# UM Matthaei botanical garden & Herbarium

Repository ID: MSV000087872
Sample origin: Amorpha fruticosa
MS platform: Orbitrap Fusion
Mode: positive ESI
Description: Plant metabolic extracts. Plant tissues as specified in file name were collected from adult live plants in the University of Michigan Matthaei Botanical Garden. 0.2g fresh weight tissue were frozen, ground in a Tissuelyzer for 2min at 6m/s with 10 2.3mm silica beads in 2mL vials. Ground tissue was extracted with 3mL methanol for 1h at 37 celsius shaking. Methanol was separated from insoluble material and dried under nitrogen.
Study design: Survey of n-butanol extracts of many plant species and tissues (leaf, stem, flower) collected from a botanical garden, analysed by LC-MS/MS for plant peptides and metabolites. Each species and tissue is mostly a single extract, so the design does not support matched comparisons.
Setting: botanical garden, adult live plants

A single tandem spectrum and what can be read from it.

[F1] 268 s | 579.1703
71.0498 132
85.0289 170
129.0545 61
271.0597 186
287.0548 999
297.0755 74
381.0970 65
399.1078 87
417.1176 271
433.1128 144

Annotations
F1 (579.1703): Peaks explained: 433.1128 C21H21O10+, 287.0548 C15H11O6+, 85.0289 C4H5O2+. Level 3: C27H30O14 | [M+H]+ | Kaempferitrin or isomer | CC1OC(Oc2cc(O)c3c(=O)c(OC4OC(C)C(O)C(O)C4O)c(-c4ccc(O)cc4)oc3c2)C(O)C(O)C1O
